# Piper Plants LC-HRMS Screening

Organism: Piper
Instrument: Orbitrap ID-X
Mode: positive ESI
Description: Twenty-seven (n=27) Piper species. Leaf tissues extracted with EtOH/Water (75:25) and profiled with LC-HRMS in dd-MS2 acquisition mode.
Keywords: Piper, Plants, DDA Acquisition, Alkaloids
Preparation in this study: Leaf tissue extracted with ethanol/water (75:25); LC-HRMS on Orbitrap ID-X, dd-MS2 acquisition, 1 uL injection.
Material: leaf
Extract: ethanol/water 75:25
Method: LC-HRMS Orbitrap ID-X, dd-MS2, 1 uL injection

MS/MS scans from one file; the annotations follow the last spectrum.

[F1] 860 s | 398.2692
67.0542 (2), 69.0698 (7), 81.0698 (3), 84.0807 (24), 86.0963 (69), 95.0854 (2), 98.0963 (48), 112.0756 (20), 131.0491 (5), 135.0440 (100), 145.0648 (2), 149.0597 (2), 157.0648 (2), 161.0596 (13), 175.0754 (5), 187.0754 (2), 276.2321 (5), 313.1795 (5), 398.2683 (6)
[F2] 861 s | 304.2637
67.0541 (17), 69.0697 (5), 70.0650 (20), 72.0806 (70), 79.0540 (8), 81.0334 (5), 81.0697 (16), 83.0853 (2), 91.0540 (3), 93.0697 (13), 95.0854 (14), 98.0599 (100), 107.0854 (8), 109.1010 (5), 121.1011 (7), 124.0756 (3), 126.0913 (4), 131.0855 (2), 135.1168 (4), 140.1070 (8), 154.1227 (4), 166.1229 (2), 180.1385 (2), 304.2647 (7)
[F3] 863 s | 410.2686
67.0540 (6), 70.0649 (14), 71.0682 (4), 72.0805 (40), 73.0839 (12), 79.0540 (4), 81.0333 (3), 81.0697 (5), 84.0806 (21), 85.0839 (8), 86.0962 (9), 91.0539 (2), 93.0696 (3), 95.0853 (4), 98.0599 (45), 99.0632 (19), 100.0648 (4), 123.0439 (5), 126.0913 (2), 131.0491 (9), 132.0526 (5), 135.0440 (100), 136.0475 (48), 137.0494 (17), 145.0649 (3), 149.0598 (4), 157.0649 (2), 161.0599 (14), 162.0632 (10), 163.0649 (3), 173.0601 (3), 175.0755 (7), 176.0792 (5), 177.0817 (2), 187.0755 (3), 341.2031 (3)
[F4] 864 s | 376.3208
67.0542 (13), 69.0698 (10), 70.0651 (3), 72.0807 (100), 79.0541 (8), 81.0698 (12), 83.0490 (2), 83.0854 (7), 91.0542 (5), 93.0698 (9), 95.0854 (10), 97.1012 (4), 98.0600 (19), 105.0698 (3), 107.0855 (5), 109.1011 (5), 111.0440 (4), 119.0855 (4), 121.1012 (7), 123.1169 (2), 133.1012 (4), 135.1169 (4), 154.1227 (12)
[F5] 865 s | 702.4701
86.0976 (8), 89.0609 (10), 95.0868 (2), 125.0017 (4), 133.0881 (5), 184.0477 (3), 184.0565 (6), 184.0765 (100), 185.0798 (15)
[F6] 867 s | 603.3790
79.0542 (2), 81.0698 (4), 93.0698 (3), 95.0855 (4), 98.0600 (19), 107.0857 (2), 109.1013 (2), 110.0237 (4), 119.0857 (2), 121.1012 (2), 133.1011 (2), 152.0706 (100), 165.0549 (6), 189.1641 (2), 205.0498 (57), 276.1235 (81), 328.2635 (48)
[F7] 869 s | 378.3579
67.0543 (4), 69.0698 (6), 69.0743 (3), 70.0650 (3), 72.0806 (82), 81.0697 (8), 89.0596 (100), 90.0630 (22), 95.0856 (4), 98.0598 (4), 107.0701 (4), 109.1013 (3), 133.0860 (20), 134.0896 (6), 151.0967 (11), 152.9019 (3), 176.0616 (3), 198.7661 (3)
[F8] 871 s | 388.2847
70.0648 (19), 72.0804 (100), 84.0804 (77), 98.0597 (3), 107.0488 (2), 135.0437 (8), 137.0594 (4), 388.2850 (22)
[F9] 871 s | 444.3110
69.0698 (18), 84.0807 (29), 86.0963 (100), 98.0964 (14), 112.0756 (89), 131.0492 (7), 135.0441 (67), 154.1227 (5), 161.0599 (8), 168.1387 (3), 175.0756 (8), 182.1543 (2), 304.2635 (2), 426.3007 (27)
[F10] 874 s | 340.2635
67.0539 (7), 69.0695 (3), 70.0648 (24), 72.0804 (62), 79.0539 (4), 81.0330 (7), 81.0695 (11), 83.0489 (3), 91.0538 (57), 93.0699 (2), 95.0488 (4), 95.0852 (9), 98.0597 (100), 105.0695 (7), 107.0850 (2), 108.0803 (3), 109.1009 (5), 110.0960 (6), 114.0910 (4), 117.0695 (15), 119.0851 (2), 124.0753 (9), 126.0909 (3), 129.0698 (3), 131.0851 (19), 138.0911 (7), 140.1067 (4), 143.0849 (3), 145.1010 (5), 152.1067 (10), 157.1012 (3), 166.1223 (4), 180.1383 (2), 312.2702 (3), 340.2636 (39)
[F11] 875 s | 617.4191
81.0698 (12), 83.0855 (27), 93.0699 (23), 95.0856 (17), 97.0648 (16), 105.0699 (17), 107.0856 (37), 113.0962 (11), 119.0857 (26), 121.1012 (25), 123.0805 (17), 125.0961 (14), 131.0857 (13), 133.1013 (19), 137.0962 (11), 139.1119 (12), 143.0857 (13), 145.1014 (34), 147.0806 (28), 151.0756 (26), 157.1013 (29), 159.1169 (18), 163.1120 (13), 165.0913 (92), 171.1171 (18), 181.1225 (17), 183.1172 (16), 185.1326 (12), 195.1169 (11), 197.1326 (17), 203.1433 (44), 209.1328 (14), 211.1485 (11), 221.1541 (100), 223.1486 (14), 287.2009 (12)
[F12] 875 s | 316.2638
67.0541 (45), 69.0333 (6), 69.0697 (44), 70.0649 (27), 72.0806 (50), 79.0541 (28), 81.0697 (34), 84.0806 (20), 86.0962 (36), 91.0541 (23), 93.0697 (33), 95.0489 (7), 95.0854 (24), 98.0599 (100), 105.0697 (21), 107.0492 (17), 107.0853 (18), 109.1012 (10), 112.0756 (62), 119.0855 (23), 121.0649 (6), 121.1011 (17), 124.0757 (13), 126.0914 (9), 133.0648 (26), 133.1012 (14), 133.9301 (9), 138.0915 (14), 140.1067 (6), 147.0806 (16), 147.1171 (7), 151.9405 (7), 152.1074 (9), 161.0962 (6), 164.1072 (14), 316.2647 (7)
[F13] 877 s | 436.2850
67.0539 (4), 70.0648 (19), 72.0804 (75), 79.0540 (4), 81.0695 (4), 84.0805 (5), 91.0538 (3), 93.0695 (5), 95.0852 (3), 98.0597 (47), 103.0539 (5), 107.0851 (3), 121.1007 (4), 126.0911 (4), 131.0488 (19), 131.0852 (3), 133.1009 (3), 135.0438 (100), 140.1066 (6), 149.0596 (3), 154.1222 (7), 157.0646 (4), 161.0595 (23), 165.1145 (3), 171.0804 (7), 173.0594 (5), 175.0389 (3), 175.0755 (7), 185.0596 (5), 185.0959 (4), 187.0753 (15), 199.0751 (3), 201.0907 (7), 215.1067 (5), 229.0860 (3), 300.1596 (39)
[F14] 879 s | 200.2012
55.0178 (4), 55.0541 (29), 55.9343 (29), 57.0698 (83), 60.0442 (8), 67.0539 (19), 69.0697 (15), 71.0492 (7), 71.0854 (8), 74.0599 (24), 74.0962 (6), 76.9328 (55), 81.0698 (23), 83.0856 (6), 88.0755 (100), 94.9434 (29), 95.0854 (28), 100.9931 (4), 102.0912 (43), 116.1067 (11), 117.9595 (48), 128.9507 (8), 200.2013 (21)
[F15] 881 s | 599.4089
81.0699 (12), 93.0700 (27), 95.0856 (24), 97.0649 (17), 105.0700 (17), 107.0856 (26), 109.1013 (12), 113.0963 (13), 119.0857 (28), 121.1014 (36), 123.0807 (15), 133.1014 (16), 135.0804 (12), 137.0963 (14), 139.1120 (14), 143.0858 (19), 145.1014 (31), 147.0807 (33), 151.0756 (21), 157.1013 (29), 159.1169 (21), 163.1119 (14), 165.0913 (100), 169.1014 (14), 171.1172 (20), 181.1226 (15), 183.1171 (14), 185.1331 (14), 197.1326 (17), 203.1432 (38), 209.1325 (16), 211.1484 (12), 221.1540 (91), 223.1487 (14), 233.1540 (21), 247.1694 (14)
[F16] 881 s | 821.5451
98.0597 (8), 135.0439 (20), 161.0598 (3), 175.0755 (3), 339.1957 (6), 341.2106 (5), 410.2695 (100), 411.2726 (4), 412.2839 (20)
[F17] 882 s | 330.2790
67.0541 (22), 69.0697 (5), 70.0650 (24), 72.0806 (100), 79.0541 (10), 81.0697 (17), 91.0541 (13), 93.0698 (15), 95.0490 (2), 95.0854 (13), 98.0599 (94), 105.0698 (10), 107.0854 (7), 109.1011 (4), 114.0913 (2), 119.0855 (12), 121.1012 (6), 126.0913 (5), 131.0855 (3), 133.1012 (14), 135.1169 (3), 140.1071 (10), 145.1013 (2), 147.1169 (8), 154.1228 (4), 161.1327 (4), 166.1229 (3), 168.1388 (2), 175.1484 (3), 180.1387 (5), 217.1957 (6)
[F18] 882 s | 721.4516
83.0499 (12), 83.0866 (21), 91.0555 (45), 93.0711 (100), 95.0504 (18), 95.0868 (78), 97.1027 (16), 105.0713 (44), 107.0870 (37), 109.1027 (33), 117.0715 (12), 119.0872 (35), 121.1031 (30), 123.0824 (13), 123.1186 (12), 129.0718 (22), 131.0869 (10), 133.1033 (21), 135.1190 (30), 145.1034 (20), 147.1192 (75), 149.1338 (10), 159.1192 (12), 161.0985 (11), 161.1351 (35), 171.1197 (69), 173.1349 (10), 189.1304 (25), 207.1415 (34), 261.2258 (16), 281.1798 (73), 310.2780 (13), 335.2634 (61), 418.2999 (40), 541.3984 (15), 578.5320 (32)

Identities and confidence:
F1 (398.2692): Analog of Piperolein B (O=C(CCCCCCC=Cc1ccc2c(c1)OCO2)N1CCCCC1); mass difference +54.0470, +C4H6. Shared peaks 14, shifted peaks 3. Likely C25H35NO3, observed as [M+H]+. Treat the relationship as a lead only.
Annotated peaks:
398.2683 C25H36NO3+ precursor
313.1795 C20H25O3+ (loss of C5H11N)
276.2321 C18H30NO+
175.0754 C11H11O2+
161.0596 C10H9O2+
149.0597 C9H9O2+
145.0648 C10H9O+
135.0440 C8H7O2+
131.0491 C9H7O+
112.0756 C6H10NO+
98.0963 C6H12N+
95.0854 C7H11+
86.0963 C5H12N+
84.0807 C5H10N+
69.0698 C5H9+
67.0542 C5H7+
F2 (304.2637): Composition C20H34NO+; not identified further. Likely class: Pyrrolidines. Estimated probability 1.00.
Annotated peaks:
304.2647 C20H34NO+ precursor
154.1227 C9H16NO+
140.1070 C8H14NO+
121.1011 C9H13+
109.1010 C8H13+
107.0854 C8H11+
98.0599 C5H8NO+
95.0854 C7H11+
93.0697 C7H9+
81.0697 C6H9+
81.0334 C5H5O+
79.0540 C6H7+
72.0806 C4H10N+
70.0650 C4H8N+
69.0697 C5H9+
67.0541 C5H7+
F3 (410.2686): C26H36NO3+; most likely C26H35NO3 as [M+H]+. No structure assigned. Likely class: Benzodioxoles.
Chance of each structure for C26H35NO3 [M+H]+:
O=C(C=CC=CCCCCCCCCC=Cc1ccc2c(c1)OCO2)N1CCCC1 (in silico) 0.21
not listed 0.79
Annotated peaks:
175.0755 C11H11O2+
161.0599 C10H9O2+
135.0440 C8H7O2+
131.0491 C9H7O+
123.0439 C7H7O2+
98.0599 C5H8NO+
95.0853 C7H11+
86.0962 C5H12N+
84.0806 C5H10N+
81.0697 C6H9+
72.0805 C4H10N+
70.0649 C4H8N+
67.0540 C5H7+
F4 (376.3208): Composition C24H42NO2+; not identified further.
Annotated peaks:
154.1227 C9H16NO+
121.1012 C9H13+
119.0855 C9H11+
109.1011 C8H13+
107.0855 C8H11+
98.0600 C5H8NO+
95.0854 C7H11+
93.0698 C7H9+
91.0542 C7H7+
83.0854 C6H11+
81.0698 C6H9+
79.0541 C6H7+
72.0807 C4H10N+
69.0698 C5H9+
67.0542 C5H7+
F5 (702.4701): No confident match or formula.
F6 (603.3790): Composition C37H51N2O5+; not identified further.
Annotated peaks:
328.2635 C22H34NO+
276.1235 C15H18NO4+
205.0498 C11H9O4+
165.0549 C9H9O3+
152.0706 C8H10NO2+
110.0237 C5H4NO2+
98.0600 C5H8NO+
81.0698 C6H9+
F7 (378.3579): Composition C21H48NO4+; not identified further. Likely class: Organooxygen compounds. Estimated probability 0.99.
Annotated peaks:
151.0967 C6H15O4+
107.0701 C4H11O3+
95.0856 C7H11+
81.0697 C6H9+
69.0698 C5H9+
67.0543 C5H7+
F8 (388.2847): Composition C24H38NO3+; not identified further. Estimated probability 1.00.
Annotated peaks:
388.2850 C24H38NO3+ precursor
135.0437 C8H7O2+
84.0804 C5H10N+
72.0804 C4H10N+
70.0648 C4H8N+
F9 (444.3110): Composition C27H42NO4+; not identified further. Likely class: Benzodioxoles.
Annotated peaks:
426.3007 C27H40NO3+ (loss of H2O)
175.0756 C11H11O2+
161.0599 C10H9O2+
154.1227 C9H16NO+
135.0441 C8H7O2+
131.0492 C9H7O+
112.0756 C6H10NO+
98.0964 C6H12N+
86.0963 C5H12N+
84.0807 C5H10N+
69.0698 C5H9+
F10 (340.2635): C23H34NO+; most likely C23H33NO as [M+H]+. No structure assigned.
Chance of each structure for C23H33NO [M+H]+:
O=C(C=CC=CCCCCCCCCc1ccccc1)N1CCCC1 (in silico) 0.07
not listed 0.93
Annotated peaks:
340.2636 C23H34NO+ precursor
152.1067 C9H14NO+
145.1010 C11H13+
138.0911 C8H12NO+
131.0851 C10H11+
124.0753 C7H10NO+
117.0695 C9H9+
110.0960 C7H12N+
109.1009 C8H13+
105.0695 C8H9+
98.0597 C5H8NO+
95.0852 C7H11+
95.0488 C6H7O+
91.0538 C7H7+
81.0695 C6H9+
81.0330 C5H5O+
79.0539 C6H7+
72.0804 C4H10N+
70.0648 C4H8N+
67.0539 C5H7+
F11 (617.4191): Best ion formula, uncertain: C40H57O5+. Likely class: Prenol lipids.
Annotated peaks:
287.2009 C19H27O2+
223.1486 C17H19+
221.1541 C14H21O2+
211.1485 C16H19+
209.1328 C16H17+
203.1433 C14H19O+
197.1326 C15H17+
195.1169 C15H15+
185.1326 C14H17+
183.1172 C14H15+
181.1225 C11H17O2+
171.1171 C13H15+
165.0913 C10H13O2+
163.1120 C11H15O+
159.1169 C12H15+
157.1013 C12H13+
151.0756 C9H11O2+
147.0806 C10H11O+
145.1014 C11H13+
143.0857 C11H11+
139.1119 C9H15O+
137.0962 C9H13O+
133.1013 C10H13+
131.0857 C10H11+
125.0961 C8H13O+
123.0805 C8H11O+
121.1012 C9H13+
119.0857 C9H11+
113.0962 C7H13O+
107.0856 C8H11+
105.0699 C8H9+
97.0648 C6H9O+
95.0856 C7H11+
93.0699 C7H9+
83.0855 C6H11+
81.0698 C6H9+
F12 (316.2638): Composition C21H34NO+; not identified further. Estimated probability 0.98.
Annotated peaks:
316.2647 C21H34NO+ precursor
164.1072 C10H14NO+
161.0962 C11H13O+
152.1074 C9H14NO+
147.1171 C11H15+
147.0806 C10H11O+
140.1067 C8H14NO+
138.0915 C8H12NO+
133.1012 C10H13+
133.0648 C9H9O+
126.0914 C7H12NO+
124.0757 C7H10NO+
121.1011 C9H13+
121.0649 C8H9O+
119.0855 C9H11+
112.0756 C6H10NO+
109.1012 C8H13+
107.0853 C8H11+
107.0492 C7H7O+
105.0697 C8H9+
98.0599 C5H8NO+
95.0854 C7H11+
95.0489 C6H7O+
93.0697 C7H9+
91.0541 C7H7+
86.0962 C5H12N+
84.0806 C5H10N+
81.0697 C6H9+
79.0541 C6H7+
72.0806 C4H10N+
70.0649 C4H8N+
69.0697 C5H9+
69.0333 C4H5O+
67.0541 C5H7+
F13 (436.2850): Composition C28H38NO3+; not identified further.
Annotated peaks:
300.1596 C18H22NO3+
215.1067 C14H15O2+
201.0907 C13H13O2+
187.0753 C12H11O2+
185.0596 C12H9O2+
175.0755 C11H11O2+
173.0594 C11H9O2+
171.0804 C12H11O+
161.0595 C10H9O2+
154.1222 C9H16NO+
140.1066 C8H14NO+
135.0438 C8H7O2+
131.0488 C9H7O+
126.0911 C7H12NO+
103.0539 C8H7+
98.0597 C5H8NO+
93.0695 C7H9+
84.0805 C5H10N+
81.0695 C6H9+
79.0540 C6H7+
72.0804 C4H10N+
70.0648 C4H8N+
F14 (200.2012): C12H26NO+; most likely C12H25NO as [M+H]+. No structure assigned.
Chance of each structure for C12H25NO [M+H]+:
Dodecanamide, CCCCCCCCCCCC(N)=O 0.21
not listed 0.79
Annotated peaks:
200.2013 C12H26NO+ precursor
116.1067 C6H14NO+ (loss of C6H12)
102.0912 C5H12NO+ (loss of C7H14)
95.0854 C7H11+
88.0755 C4H10NO+
83.0856 C6H11+
81.0698 C6H9+
74.0962 C4H12N+
74.0599 C3H8NO+
71.0854 C5H11+
71.0492 C4H7O+
69.0697 C5H9+
67.0539 C5H7+
60.0442 C2H6NO+
57.0698 C4H9+
55.0541 C4H7+
55.0178 C3H3O+
F15 (599.4089): Best ion formula, uncertain: C40H55O4+.
Annotated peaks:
247.1694 C16H23O2+
233.1540 C15H21O2+
223.1487 C17H19+
221.1540 C14H21O2+
211.1484 C16H19+
209.1325 C16H17+
203.1432 C14H19O+
197.1326 C15H17+
185.1331 C14H17+
183.1171 C14H15+
181.1226 C11H17O2+
171.1172 C13H15+
169.1014 C13H13+
165.0913 C10H13O2+
163.1119 C11H15O+
159.1169 C12H15+
157.1013 C12H13+
151.0756 C9H11O2+
147.0807 C10H11O+
145.1014 C11H13+
143.0858 C11H11+
139.1120 C9H15O+
137.0963 C9H13O+
135.0804 C9H11O+
133.1014 C10H13+
123.0807 C8H11O+
121.1014 C9H13+
119.0857 C9H11+
113.0963 C7H13O+
109.1013 C8H13+
107.0856 C8H11+
105.0700 C8H9+
97.0649 C6H9O+
95.0856 C7H11+
93.0700 C7H9+
81.0699 C6H9+
F16 (821.5451): C50H74N2NaO6+; most likely C25H37NO3 as [2M+Na]+. No structure assigned. Likely class: Benzodioxoles. Another ion of the same compound would help confirm this. Estimated probability 0.91.
Annotated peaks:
412.2839 C26H38NO3+
410.2695 C26H36NO3+
341.2106 C22H29O3+
339.1957 C22H27O3+
135.0439 C8H7O2+
98.0597 C5H8NO+
F17 (330.2790): Composition C22H36NO+; not identified further. Likely class: Pyrrolidines. Estimated probability 1.00.
Annotated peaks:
217.1957 C16H25+
180.1387 C11H18NO+
154.1228 C9H16NO+
147.1169 C11H15+
140.1071 C8H14NO+
133.1012 C10H13+
126.0913 C7H12NO+
121.1012 C9H13+
119.0855 C9H11+
109.1011 C8H13+
107.0854 C8H11+
105.0698 C8H9+
98.0599 C5H8NO+
95.0854 C7H11+
93.0698 C7H9+
91.0541 C7H7+
81.0697 C6H9+
79.0541 C6H7+
72.0806 C4H10N+
70.0650 C4H8N+
69.0697 C5H9+
67.0541 C5H7+
F18 (721.4516): No annotation.
